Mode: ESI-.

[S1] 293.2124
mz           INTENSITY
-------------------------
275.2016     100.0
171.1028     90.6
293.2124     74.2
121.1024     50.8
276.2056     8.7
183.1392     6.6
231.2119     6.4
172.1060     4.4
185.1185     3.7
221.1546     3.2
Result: C18H30O3, seen as [M-H]-: FA 18:3;O. Compound class: fatty acid. CE 27.5.
Fragment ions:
m/z 121.1024 C9H13- (loss of C9H16O3)
m/z 171.1028 C9H15O3- (loss of C9H14)
m/z 185.1185 C10H17O3- (loss of C8H12)
m/z 231.2119 C17H27- (loss of CH2O3)
m/z 275.2016 C18H27O2- (loss of H2O)
m/z 293.2124 C18H29O3- precursor

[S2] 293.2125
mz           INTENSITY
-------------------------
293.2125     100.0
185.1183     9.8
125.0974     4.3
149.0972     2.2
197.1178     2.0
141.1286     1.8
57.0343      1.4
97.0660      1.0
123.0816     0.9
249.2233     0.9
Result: [M-H]- of C18H30O3. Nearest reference: FA 18:3;O; the fit is partial. Belongs to fatty acid. CE 27.5.
Fragment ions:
m/z 125.0974 C8H13O- (loss of C10H16O2)
m/z 141.1286 C9H17O- (loss of C9H12O2)
m/z 149.0972 C10H13O- (loss of C8H16O2)
m/z 185.1183 C10H17O3- (loss of C8H12)
m/z 197.1178 C11H17O3- (loss of C7H12)
m/z 249.2233 C17H29O- (loss of CO2)
m/z 293.2125 C18H29O3- precursor

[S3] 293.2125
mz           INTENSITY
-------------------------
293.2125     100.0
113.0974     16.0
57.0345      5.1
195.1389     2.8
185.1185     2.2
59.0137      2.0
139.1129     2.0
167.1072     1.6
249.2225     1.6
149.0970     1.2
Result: C18H30O3, [M-H]-: FA 18:3;O or an isomer (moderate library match). Class: fatty acid. CE 27.5.
Fragment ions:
m/z 57.0345 C3H5O-
m/z 59.0137 C2H3O2-
m/z 113.0974 C7H13O- (loss of C11H16O2)
m/z 139.1129 C9H15O- (loss of C9H14O2)
m/z 167.1072 C10H15O2- (loss of C8H14O)
m/z 195.1389 C12H19O2- (loss of C6H10O)
m/z 249.2225 C17H29O- (loss of CO2)
m/z 293.2125 C18H29O3- precursor

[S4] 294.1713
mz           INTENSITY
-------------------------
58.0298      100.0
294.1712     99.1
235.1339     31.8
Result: Ion formula C16H24NO4-; adduct and structure open. CE 27.5.
Fragment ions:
m/z 58.0298 C2H4NO-
m/z 235.1339 C14H19O3- (loss of C2H5NO)
m/z 294.1712 C16H24NO4- precursor

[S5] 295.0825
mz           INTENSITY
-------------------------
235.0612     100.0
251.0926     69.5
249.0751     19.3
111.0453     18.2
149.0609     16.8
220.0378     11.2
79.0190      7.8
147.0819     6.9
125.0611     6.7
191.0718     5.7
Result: Ion formula probably C14H15O7-. CE 27.5.
Fragment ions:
m/z 79.0190 C5H3O-
m/z 111.0453 C6H7O2- (loss of C8H8O5)
m/z 125.0611 C7H9O2- (loss of C7H6O5)
m/z 147.0819 C10H11O- (loss of C4H4O6)
m/z 149.0609 C9H9O2- (loss of C5H6O5)
m/z 191.0718 C11H11O3- (loss of C3H4O4)
m/z 220.0378 C11H8O5-•
m/z 235.0612 C12H11O5- (loss of C2H4O2)
m/z 251.0926 C13H15O5- (loss of CO2)

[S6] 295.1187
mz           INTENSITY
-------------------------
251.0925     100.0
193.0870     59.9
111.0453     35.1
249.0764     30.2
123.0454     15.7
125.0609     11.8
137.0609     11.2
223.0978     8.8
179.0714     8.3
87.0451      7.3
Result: Ion formula C15H19O6-; adduct and structure open. CE 27.5.
Fragment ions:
m/z 87.0451 C4H7O2-
m/z 111.0453 C6H7O2- (loss of C9H12O4)
m/z 123.0454 C7H7O2- (loss of C8H12O4)
m/z 125.0609 C7H9O2- (loss of C8H10O4)
m/z 137.0609 C8H9O2- (loss of C7H10O4)
m/z 179.0714 C10H11O3- (loss of C5H8O3)
m/z 193.0870 C11H13O3- (loss of C4H6O3)
m/z 223.0978 C12H15O4- (loss of C3H4O2)
m/z 249.0764 C13H13O5- (loss of C2H6O)
m/z 251.0925 C13H15O5- (loss of C2H4O)

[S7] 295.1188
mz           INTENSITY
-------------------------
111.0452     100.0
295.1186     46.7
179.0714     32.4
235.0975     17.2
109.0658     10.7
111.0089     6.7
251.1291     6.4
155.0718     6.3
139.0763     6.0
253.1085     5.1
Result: Ion formula C15H19O6-; adduct and structure open. CE 27.5.
Fragment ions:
m/z 109.0658 C7H9O- (loss of C8H10O5)
m/z 111.0089 C5H3O3- (loss of C10H16O3)
m/z 111.0452 C6H7O2- (loss of C9H12O4)
m/z 139.0763 C8H11O2- (loss of C7H8O4)
m/z 155.0718 C8H11O3- (loss of C7H8O3)
m/z 179.0714 C10H11O3- (loss of C5H8O3)
m/z 235.0975 C13H15O4- (loss of C2H4O2)
m/z 251.1291 C14H19O4- (loss of CO2)
m/z 253.1085 C13H17O5- (loss of C2H2O)
m/z 295.1186 C15H19O6- precursor

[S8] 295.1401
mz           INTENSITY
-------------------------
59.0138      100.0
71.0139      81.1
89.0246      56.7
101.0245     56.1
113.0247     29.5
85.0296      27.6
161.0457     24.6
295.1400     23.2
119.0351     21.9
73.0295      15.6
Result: Ion formula C12H23O8-; adduct and structure open. CE 27.5.
Fragment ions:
m/z 59.0138 C2H3O2-
m/z 71.0139 C3H3O2-
m/z 73.0295 C3H5O2-
m/z 85.0296 C4H5O2-
m/z 89.0246 C3H5O3-
m/z 101.0245 C4H5O3- (loss of C8H18O5)
m/z 113.0247 C5H5O3- (loss of C7H18O5)
m/z 119.0351 C4H7O4- (loss of C8H16O4)
m/z 161.0457 C6H9O5- (loss of C6H14O3)
m/z 295.1400 C12H23O8- precursor

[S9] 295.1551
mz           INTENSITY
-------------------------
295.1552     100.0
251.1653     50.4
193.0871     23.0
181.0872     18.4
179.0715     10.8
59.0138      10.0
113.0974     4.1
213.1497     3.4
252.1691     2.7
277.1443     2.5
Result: Ion C16H23O5-, likely [M-H]- of C16H24O5; structure open. CE 27.5.
Fragment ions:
m/z 59.0138 C2H3O2-
m/z 113.0974 C7H13O- (loss of C9H10O4)
m/z 179.0715 C10H11O3- (loss of C6H12O2)
m/z 181.0872 C10H13O3- (loss of C6H10O2)
m/z 193.0871 C11H13O3- (loss of C5H10O2)
m/z 213.1497 C12H21O3- (loss of C4H2O2)
m/z 251.1653 C15H23O3- (loss of CO2)
m/z 277.1443 C16H21O4- (loss of H2O)
m/z 295.1552 C16H23O5- precursor

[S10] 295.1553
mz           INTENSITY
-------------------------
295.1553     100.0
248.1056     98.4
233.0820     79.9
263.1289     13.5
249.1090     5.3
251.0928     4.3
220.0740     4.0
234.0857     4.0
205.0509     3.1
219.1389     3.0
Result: Ion C16H23O5-, likely [M-H]- of C16H24O5; structure open. CE 27.5.
Fragment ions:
m/z 233.0820 C13H13O4- (loss of C3H10O)
m/z 248.1056 C14H16O4-•
m/z 251.0928 C13H15O5- (loss of C3H8)
m/z 263.1289 C15H19O4- (loss of CH4O)
m/z 295.1553 C16H23O5- precursor

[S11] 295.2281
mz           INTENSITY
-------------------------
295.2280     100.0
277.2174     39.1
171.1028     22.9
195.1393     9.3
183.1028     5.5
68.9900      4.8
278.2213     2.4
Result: [M-H]- of FA 18:2;O, C18H32O3; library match, given at the level the spectrum supports. (fatty acid). CE 27.5.
Fragment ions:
m/z 171.1028 C9H15O3- (loss of C9H16)
m/z 277.2174 C18H29O2- (loss of H2O)
m/z 295.2280 C18H31O3- precursor

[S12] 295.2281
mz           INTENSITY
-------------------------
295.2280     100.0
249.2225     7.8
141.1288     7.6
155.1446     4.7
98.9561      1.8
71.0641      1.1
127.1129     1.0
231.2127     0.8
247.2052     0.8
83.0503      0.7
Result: Lipid FA 18:2;O (C18H32O3, [M-H]-), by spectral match. Belongs to fatty acid. CE 27.5.
Fragment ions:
m/z 127.1129 C8H15O- (loss of C10H16O2)
m/z 141.1288 C9H17O- (loss of C9H14O2)
m/z 155.1446 C10H19O- (loss of C8H12O2)
m/z 249.2225 C17H29O- (loss of CH2O2)
m/z 295.2280 C18H31O3- precursor

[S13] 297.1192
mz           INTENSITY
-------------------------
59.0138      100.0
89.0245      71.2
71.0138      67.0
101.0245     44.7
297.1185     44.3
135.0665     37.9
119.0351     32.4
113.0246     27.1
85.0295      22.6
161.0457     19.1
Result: Ion formula C11H21O9-; adduct and structure open. CE 27.5.
Fragment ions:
m/z 59.0138 C2H3O2-
m/z 71.0138 C3H3O2-
m/z 85.0295 C4H5O2-
m/z 89.0245 C3H5O3-
m/z 101.0245 C4H5O3- (loss of C7H16O6)
m/z 113.0246 C5H5O3- (loss of C6H16O6)
m/z 119.0351 C4H7O4- (loss of C7H14O5)
m/z 135.0665 C5H11O4- (loss of C6H10O5)
m/z 161.0457 C6H9O5- (loss of C5H12O4)
m/z 297.1185 C11H21O9- precursor

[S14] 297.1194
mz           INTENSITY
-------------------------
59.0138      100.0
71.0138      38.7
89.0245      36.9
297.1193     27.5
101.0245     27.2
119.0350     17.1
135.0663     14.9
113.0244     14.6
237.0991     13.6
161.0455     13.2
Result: Ion formula C11H21O9-; adduct and structure open. CE 27.5.
Fragment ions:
m/z 59.0138 C2H3O2-
m/z 71.0138 C3H3O2-
m/z 89.0245 C3H5O3-
m/z 101.0245 C4H5O3- (loss of C7H16O6)
m/z 113.0244 C5H5O3- (loss of C6H16O6)
m/z 119.0350 C4H7O4- (loss of C7H14O5)
m/z 135.0663 C5H11O4- (loss of C6H10O5)
m/z 161.0455 C6H9O5- (loss of C5H12O4)
m/z 237.0991 C9H17O7- (loss of C2H4O2)
m/z 297.1193 C11H21O9- precursor

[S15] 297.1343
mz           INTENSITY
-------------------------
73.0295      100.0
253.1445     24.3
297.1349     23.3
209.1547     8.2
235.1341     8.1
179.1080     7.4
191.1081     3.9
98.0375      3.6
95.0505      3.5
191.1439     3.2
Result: Ion C15H21O6-, likely [M-H]- of C15H22O6; structure open. CE 27.5.
Fragment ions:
m/z 73.0295 C3H5O2-
m/z 179.1080 C11H15O2- (loss of C4H6O4)
m/z 209.1547 C13H21O2- (loss of C2O4)
m/z 235.1341 C14H19O3- (loss of CH2O3)
m/z 253.1445 C14H21O4- (loss of CO2)
m/z 297.1349 C15H21O6- precursor

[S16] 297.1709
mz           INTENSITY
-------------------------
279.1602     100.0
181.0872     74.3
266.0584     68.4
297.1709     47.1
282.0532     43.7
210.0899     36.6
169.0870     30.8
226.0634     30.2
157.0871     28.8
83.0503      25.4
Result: Ion C16H25O5-, likely [M-H]- of C16H26O5; structure open. CE 27.5.
Fragment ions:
m/z 83.0503 C5H7O-
m/z 157.0871 C8H13O3- (loss of C8H12O2)
m/z 169.0870 C9H13O3- (loss of C7H12O2)
m/z 181.0872 C10H13O3- (loss of C6H12O2)
m/z 210.0899 C11H14O4-•
m/z 279.1602 C16H23O4- (loss of H2O)
m/z 297.1709 C16H25O5- precursor

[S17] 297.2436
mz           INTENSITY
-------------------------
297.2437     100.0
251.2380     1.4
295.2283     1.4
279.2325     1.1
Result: Ion formula C18H33O3-; adduct and structure open. Likely class: Fatty Acyls. CE 27.5.
Fragment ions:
m/z 251.2380 C17H31O- (loss of CH2O2)
m/z 279.2325 C18H31O2- (loss of H2O)
m/z 297.2437 C18H33O3- precursor

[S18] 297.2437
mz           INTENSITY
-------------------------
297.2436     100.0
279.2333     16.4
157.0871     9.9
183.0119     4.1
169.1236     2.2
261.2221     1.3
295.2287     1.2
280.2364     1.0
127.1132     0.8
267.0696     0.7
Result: Ion formula C18H33O3-; adduct and structure open. Likely class: Fatty Acyls. CE 27.5.
Fragment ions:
m/z 127.1132 C8H15O- (loss of C10H18O2)
m/z 157.0871 C8H13O3- (loss of C10H20)
m/z 169.1236 C10H17O2- (loss of C8H16O)
m/z 261.2221 C18H29O- (loss of 2 H2O)
m/z 279.2333 C18H31O2- (loss of H2O)
m/z 297.2436 C18H33O3- precursor

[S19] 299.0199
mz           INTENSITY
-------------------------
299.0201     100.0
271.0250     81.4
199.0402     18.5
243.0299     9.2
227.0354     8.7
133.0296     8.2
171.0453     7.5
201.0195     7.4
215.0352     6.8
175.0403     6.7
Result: Ion C15H7O7-, likely [M-H]- of C15H8O7; structure open. Likely class: Isoflavonoids. CE 27.5.
Structure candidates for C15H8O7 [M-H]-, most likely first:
0.12 O=c1c2c(O)cc(O)cc2oc2oc3cc(O)c(O)cc3c12 (in silico)
0.05 Demethylwedelolactone, O=c1oc2cc(O)cc(O)c2c2oc3cc(O)c(O)cc3c12
0.04 Isodemethylwedelolactone, O=c1oc2c(O)cc(O)cc2c2oc3cc(O)c(O)cc3c12
0.79 something else
Fragment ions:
m/z 199.0402 C12H7O3- (loss of C3O4)
m/z 215.0352 C12H7O4- (loss of C3O3)
m/z 227.0354 C13H7O4- (loss of C2O3)
m/z 243.0299 C13H7O5- (loss of C2O2)
m/z 299.0201 C15H7O7- precursor

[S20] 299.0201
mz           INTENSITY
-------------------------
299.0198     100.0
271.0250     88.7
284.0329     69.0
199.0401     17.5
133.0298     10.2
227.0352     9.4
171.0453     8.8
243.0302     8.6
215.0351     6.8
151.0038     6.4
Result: Ion C15H7O7-, likely [M-H]- of C15H8O7; structure open. Likely class: Isoflavonoids. CE 27.5.
Structure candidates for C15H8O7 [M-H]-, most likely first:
0.12 O=c1c2c(O)cc(O)cc2oc2oc3cc(O)c(O)cc3c12 (in silico)
0.05 Demethylwedelolactone, O=c1oc2cc(O)cc(O)c2c2oc3cc(O)c(O)cc3c12
0.04 Isodemethylwedelolactone, O=c1oc2c(O)cc(O)cc2c2oc3cc(O)c(O)cc3c12
0.79 something else
Fragment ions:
m/z 199.0401 C12H7O3- (loss of C3O4)
m/z 215.0351 C12H7O4- (loss of C3O3)
m/z 227.0352 C13H7O4- (loss of C2O3)
m/z 243.0302 C13H7O5- (loss of C2O2)
m/z 299.0198 C15H7O7- precursor

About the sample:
Source given for the study: Callistemon rigidus
Instrument: Q Exactive
Project: Reference metabolome of Callistemon rigidus, several tissues, redundant spectra removed
